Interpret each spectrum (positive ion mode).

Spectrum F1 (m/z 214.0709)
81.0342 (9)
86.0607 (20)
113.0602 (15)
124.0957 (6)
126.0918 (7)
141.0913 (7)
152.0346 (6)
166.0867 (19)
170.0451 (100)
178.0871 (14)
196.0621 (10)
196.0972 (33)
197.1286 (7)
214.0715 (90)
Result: Composition C9H12NO5+; not identified further. (p = 0.99). It comes off at 185 s.
Peak formulas, by exact mass: 214.0715 = C9H12NO5+ (precursor) | 196.0621 = C9H10NO4+ | 170.0451 = C7H8NO4+ | 152.0346 = C7H6NO3+ | 126.0918 = C7H12NO+ | 113.0602 = C6H9O2+ | 86.0607 = C4H8NO+ | 81.0342 = C5H5O+

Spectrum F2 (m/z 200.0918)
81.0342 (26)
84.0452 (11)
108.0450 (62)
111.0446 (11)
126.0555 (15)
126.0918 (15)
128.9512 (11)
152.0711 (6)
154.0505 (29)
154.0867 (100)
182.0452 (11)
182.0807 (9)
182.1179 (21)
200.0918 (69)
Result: Composition C9H14NO4+; not identified further. (p = 0.99). It comes off at 187 s.
Peak formulas, by exact mass: 200.0918 = C9H14NO4+ (precursor) | 154.0867 = C8H12NO2+ | 154.0505 = C7H8NO3+ | 152.0711 = C8H10NO2+ | 126.0918 = C7H12NO+ | 126.0555 = C6H8NO2+ | 111.0446 = C6H7O2+ | 108.0450 = C6H6NO+ | 84.0452 = C4H6NO+ | 81.0342 = C5H5O+

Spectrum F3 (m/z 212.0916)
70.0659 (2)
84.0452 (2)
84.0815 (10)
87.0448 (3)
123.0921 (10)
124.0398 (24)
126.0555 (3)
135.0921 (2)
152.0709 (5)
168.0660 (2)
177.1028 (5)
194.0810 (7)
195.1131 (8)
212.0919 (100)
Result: Likely formula C10H13NO4 ([M+H]+, ion C10H14NO4+). (p = 0.92). It comes off at 187 s.
Peak formulas, by exact mass: 212.0919 = C10H14NO4+ (precursor) | 168.0660 = C8H10NO3+ | 152.0709 = C8H10NO2+ | 126.0555 = C6H8NO2+ | 124.0398 = C6H6NO2+ | 87.0448 = C4H7O2+ | 84.0815 = C5H10N+ | 84.0452 = C4H6NO+ | 70.0659 = C4H8N+

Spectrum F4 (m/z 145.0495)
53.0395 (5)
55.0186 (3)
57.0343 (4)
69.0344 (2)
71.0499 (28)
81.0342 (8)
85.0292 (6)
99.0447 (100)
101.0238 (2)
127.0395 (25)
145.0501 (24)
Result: Composition C6H9O4+; not identified further. Possibly formed in the source. (p = 1.00). It comes off at 188 s.
Peak formulas, by exact mass: 145.0501 = C6H9O4+ (precursor) | 127.0395 = C6H7O3+ | 99.0447 = C5H7O2+ | 85.0292 = C4H5O2+ | 81.0342 = C5H5O+ | 71.0499 = C4H7O+ | 53.0395 = C4H5+

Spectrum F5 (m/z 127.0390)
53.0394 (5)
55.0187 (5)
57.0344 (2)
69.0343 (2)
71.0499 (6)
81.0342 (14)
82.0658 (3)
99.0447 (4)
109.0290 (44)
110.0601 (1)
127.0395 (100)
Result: Composition C6H7O3+; not identified further. (p = 1.00). It comes off at 188 s.
Peak formulas, by exact mass: 127.0395 = C6H7O3+ (precursor) | 109.0290 = C6H5O2+ | 99.0447 = C5H7O2+ | 81.0342 = C5H5O+ | 71.0499 = C4H7O+ | 55.0187 = C3H3O+ | 53.0394 = C4H5+

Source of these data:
Source given for the study: cereal vinegar sediment (food)
Instrument: Q Exactive HF-X
Extract: 80% methanol
Material: cereal vinegar sediment
Method: positive mode, HSS T3, Q Exactive HF-X
Study: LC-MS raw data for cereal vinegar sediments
Keywords: cereal vinegar sediment, LC-MS
Repository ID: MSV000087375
